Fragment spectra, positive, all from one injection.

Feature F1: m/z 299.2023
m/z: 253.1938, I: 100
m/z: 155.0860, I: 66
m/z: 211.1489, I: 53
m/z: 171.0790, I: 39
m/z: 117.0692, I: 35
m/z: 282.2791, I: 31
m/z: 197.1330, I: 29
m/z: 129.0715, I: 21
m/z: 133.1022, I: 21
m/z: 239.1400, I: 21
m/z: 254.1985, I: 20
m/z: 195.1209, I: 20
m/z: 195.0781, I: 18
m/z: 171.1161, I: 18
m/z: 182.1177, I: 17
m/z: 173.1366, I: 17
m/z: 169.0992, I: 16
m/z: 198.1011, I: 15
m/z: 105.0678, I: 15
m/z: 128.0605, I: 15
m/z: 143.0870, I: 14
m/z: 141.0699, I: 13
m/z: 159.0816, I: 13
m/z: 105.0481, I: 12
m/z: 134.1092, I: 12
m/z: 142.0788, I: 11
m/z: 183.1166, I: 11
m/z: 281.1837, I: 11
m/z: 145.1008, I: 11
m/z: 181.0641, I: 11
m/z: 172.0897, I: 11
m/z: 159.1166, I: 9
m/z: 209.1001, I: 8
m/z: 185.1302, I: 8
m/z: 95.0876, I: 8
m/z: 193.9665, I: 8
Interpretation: Composition C20H27O2+; not identified further. It comes off at 3.7 min.
Candidates for C20H28O3 [M+H-H2O]+, with the chance of each: CC(C)c1ccc2c(c1)C(O)CC1C(C)(C(=O)O)CCCC21C, p=0.23 | not listed, p=0.77

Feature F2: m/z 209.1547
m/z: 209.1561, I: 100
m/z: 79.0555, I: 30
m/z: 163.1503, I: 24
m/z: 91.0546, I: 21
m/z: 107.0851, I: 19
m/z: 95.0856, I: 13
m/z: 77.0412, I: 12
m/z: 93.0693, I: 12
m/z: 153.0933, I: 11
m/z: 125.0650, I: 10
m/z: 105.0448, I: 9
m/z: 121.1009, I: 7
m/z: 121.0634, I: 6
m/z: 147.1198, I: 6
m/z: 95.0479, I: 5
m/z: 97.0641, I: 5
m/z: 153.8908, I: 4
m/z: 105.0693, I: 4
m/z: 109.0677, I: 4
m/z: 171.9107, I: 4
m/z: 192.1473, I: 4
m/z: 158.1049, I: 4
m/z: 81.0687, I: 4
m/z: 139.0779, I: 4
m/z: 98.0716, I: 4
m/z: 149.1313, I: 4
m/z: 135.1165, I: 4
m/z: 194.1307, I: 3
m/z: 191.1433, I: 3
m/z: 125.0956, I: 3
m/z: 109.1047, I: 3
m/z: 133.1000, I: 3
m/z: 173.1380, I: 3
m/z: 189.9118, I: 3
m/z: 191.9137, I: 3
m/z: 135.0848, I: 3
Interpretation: Composition C13H21O2+; not identified further. It comes off at 3.7 min.
Candidates for C13H20O2 [M+H]+, with the chance of each: CC1(C)CCCC2(C)C(C(=O)O)=CCC12, p=0.14 | not listed, p=0.86

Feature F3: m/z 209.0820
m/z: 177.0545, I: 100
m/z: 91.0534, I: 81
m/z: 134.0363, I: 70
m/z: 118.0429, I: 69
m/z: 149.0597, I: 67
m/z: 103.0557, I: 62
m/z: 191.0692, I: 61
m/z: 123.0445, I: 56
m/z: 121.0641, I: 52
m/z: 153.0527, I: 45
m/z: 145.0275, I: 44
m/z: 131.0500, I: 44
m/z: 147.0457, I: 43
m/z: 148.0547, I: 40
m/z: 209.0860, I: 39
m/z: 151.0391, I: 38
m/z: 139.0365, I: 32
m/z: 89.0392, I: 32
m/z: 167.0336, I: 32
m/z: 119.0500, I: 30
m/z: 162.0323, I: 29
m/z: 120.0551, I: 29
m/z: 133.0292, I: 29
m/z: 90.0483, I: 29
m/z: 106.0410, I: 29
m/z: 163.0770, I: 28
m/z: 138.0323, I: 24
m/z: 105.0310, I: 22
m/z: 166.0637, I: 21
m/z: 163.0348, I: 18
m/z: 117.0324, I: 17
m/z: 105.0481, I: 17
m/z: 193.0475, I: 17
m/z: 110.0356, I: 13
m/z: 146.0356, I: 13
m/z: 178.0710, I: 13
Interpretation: Composition C11H13O4+; not identified further. It comes off at 2.1 min.
Candidates for C11H12O4 [M+H]+, with the chance of each: Sinapaldehyde, COc1cc(C=CC=O)cc(OC)c1O, p=0.30 | not listed, p=0.70

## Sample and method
Mass spectrometer: Maxis II HD Bruker q-TOF
Preparation in this study: Pooled natural product standards from 96-well plates; single LC method for both polarities; Maxis II HD Bruker q-TOF, positive ESI, data-dependent MS/MS.
This injection: run type: standard
Dataset: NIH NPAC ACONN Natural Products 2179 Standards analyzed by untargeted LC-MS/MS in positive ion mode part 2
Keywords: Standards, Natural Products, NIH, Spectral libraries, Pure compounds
